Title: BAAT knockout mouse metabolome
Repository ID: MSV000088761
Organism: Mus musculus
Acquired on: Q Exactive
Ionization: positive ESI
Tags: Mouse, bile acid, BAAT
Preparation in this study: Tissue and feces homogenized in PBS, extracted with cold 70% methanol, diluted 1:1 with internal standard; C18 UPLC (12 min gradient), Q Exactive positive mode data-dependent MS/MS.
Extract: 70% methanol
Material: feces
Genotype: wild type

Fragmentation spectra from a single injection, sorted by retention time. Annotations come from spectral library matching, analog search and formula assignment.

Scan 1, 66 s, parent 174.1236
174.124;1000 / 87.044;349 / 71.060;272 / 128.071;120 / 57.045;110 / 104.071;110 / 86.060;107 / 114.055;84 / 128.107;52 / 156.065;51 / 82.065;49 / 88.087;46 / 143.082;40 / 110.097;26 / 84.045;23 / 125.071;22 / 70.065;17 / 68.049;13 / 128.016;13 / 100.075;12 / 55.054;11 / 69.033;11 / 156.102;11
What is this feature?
C7H16N3O2+; most likely C7H15N3O2 as [M+H]+. No structure assigned.
Possible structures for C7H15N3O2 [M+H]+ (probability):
  CN=C(NC)NCCCC(=O)O (in silico) (0.22)
  not listed (0.78)

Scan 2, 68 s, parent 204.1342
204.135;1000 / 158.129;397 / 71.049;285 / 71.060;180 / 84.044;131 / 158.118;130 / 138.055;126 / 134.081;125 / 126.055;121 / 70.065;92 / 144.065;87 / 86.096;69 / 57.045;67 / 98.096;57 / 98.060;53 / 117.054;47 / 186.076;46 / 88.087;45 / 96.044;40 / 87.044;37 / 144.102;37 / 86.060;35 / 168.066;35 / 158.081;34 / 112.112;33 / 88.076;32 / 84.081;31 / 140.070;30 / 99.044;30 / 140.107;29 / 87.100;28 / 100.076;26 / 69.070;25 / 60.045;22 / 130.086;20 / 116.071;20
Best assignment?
Fragments: 158.129 C7H16N3O+, 84.044 C4H6NO+, 71.060 C3H7N2+, 71.049 C4H7O+. C8H18N3O3+; most likely C8H17N3O3 as [M+H]+. No structure assigned.

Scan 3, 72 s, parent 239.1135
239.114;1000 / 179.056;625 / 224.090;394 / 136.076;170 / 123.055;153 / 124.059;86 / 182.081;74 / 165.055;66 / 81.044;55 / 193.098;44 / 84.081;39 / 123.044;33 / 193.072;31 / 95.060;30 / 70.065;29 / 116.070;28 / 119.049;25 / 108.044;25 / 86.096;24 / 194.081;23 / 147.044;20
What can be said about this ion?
C10H15N4O3+; most likely C10H14N4O3 as [M+H]+. No structure assigned.
Possible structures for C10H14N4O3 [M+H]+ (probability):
  CC1=Nc2c([nH]c(=O)[nH]c2=O)N(CCO)C1C (0.10)
  not listed (0.90)

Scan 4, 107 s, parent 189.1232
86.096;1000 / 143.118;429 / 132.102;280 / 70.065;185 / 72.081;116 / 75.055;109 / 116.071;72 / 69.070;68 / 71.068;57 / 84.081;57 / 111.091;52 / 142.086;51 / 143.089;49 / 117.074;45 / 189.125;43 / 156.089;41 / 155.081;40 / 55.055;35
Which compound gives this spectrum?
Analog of Gly-Val (CC(C)C(NC(=O)CN)C(=O)O); mass difference +14.0157, +CH2. That gives C8H16N2O3 ([M+H]+). Treat the relationship as a lead only.

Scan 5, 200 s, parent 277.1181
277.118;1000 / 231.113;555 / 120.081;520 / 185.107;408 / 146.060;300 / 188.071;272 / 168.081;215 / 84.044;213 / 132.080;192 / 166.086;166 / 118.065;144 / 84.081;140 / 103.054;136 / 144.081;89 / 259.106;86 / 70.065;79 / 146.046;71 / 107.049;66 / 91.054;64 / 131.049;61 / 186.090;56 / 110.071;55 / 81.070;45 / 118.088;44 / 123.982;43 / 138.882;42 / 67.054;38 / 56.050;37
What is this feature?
Composition C14H17N2O4+; not identified further.

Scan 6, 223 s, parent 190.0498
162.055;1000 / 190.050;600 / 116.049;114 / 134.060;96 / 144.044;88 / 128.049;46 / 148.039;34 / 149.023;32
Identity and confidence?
Fragment formulas: 162.055 C9H8NO2+, 116.049 C8H6N+. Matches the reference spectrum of Kynurenic acid. Formula C10H7NO3, ion [M+H]+, structure c12ccccc1[nH]c(C(=O)O)cc2=O. The spectrum does not separate it from 1-oxo-1,2-dihydroisoquinoline-3-carboxylic acid (O=C(O)c1cc2ccccc2c(=O)[nH]1).

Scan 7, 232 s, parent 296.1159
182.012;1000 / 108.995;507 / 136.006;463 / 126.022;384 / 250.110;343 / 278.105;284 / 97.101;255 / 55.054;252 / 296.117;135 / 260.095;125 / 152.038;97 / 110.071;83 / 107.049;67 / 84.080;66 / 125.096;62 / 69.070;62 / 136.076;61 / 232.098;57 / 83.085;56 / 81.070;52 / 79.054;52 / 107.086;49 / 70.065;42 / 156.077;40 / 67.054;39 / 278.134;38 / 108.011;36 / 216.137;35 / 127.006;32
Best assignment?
Assigned ions: 182.012 C4H8NO5S+, 108.995 C2H5O3S+. Composition C11H22NO6S+; not identified further.
Possible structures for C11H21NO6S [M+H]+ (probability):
  CCCCCC(=O)CC(NCCS(=O)(=O)O)C(=O)O (in silico) (0.13)
  not listed (0.87)

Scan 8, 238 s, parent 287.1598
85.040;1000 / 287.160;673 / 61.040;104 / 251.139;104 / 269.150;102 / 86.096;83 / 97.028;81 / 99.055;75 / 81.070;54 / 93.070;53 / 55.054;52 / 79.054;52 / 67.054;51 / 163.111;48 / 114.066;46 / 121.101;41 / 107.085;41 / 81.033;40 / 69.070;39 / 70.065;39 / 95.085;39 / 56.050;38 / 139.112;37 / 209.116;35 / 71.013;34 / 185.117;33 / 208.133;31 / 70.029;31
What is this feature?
Ion formula probably C13H23N2O5+.

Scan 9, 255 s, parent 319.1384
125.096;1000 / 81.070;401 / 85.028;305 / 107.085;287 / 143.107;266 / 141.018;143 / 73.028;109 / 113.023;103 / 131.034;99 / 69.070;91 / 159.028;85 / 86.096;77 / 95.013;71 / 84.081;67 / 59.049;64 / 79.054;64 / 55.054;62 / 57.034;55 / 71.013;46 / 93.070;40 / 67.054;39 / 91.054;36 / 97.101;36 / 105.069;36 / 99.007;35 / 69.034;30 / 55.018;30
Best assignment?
Composition C14H23O8+; not identified further.

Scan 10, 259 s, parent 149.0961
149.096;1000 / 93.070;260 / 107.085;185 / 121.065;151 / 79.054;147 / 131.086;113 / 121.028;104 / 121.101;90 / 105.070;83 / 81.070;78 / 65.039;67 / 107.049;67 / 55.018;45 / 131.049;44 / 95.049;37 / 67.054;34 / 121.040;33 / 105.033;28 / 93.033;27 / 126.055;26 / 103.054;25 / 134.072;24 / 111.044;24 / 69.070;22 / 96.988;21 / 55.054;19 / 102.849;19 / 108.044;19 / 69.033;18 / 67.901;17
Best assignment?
Composition C10H13O+; not identified further. May be an in-source fragment.

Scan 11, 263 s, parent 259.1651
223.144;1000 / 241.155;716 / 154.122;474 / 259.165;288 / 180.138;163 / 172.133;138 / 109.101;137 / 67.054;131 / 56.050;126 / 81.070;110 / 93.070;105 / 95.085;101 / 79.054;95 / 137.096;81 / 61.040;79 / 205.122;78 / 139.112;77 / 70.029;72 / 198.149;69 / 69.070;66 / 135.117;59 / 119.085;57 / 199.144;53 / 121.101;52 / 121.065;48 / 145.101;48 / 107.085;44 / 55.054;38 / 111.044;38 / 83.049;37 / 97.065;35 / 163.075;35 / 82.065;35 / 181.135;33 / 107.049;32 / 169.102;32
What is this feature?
C12H23N2O4+; most likely C12H22N2O4 as [M+H]+. No structure assigned.
Possible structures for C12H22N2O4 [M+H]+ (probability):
  O=C(O)CCCCCCCC1NC(=O)NC1CO (in silico) (0.13)
  not listed (0.87)

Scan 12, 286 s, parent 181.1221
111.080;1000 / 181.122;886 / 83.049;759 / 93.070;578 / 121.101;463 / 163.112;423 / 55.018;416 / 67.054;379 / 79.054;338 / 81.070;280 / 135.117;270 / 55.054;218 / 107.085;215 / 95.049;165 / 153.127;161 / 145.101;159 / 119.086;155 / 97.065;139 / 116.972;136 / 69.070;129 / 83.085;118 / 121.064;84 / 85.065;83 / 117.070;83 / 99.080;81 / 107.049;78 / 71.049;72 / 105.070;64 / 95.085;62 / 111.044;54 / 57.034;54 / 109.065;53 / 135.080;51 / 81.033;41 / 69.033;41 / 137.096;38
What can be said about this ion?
Composition C11H17O2+; not identified further.

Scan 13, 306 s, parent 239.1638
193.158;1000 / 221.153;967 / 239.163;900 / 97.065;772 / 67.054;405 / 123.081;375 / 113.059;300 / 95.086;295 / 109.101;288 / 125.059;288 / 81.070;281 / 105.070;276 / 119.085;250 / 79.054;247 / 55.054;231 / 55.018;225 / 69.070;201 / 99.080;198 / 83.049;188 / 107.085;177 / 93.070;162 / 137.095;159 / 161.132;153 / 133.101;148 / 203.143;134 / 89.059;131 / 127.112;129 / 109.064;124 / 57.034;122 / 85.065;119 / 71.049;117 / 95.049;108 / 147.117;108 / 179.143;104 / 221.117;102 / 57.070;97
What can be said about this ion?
Peaks explained: 221.153 C14H21O2+, 193.158 C13H21O+, 97.065 C6H9O+, 67.054 C5H7+. Composition C14H23O3+; not identified further.
Possible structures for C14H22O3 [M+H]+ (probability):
  3,4-Dimethyl-5-pentyl-2-furanpropanoic acid, CCCCCc1oc(CCC(=O)O)c(C)c1C (0.07)
  not listed (0.93)

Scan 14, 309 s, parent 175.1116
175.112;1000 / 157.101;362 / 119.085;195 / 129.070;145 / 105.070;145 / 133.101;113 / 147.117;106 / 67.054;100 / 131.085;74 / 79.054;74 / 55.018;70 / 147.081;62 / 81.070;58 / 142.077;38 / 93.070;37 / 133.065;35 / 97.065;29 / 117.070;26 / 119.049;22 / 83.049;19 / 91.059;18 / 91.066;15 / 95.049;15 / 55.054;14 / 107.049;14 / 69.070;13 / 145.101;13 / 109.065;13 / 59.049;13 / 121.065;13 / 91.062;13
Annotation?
Composition C12H15O+; not identified further. May be an in-source fragment.

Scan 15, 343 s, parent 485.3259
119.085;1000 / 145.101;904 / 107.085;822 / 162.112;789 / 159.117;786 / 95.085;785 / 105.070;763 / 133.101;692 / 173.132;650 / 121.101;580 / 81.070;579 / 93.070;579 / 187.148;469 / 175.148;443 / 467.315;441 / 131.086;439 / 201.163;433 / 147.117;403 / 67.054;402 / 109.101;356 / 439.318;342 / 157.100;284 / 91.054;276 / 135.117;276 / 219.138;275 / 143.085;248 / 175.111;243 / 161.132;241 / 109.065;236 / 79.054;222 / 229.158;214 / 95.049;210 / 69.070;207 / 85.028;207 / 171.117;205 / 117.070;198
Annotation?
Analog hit: Asiatic Acid | CC1CCC2(C(=O)O)CCC3(C)C(=CCC4C5(C)CC(O)C(O)C(C)(CO)C5CCC43C)C2C1C | [M+H-H2O]+ | delta +13.9793 | +O -H2. Ion formula C30H45O5+. Probably CH2 oxidized to a carbonyl; the site is not known. The link is tentative.

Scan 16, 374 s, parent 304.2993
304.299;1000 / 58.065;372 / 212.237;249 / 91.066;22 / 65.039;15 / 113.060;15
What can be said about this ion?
Composition C21H38N+; not identified further.

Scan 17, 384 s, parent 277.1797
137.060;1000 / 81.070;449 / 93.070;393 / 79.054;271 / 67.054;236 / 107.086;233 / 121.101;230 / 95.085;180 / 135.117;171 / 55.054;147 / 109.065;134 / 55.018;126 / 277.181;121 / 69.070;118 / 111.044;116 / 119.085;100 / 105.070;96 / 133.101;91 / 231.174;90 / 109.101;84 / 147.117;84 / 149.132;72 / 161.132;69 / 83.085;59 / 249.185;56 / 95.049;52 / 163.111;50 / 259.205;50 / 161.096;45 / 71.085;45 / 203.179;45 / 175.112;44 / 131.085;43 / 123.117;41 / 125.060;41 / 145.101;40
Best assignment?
Fragment formulas: 137.060 C8H9O2+, 93.070 C7H9+, 81.070 C6H9+. Level 3: related to the [M+H]+ ion of 4,4a-Dimethyl-6-prop-1-en-2-yl-1,3,4,5,6,7-hexahydronaphthalen-2-one, C=C(C)C1CC=C2CC(=O)CC(C)C2(C)C1, with +C2H2O2 (+58.0055 Da). Formula C17H24O3, [M+H]+. Treat the relationship as a lead only.

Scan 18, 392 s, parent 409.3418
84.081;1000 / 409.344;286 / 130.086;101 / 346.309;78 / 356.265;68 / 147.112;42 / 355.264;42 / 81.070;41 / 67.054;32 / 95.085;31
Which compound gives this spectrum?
Fragments: 346.309 C23H40NO+, 147.112 C6H15N2O2+, 130.086 C6H12NO2+, 84.081 C5H10N+, 81.070 C6H9+. Composition C24H45N2O3+; not identified further.
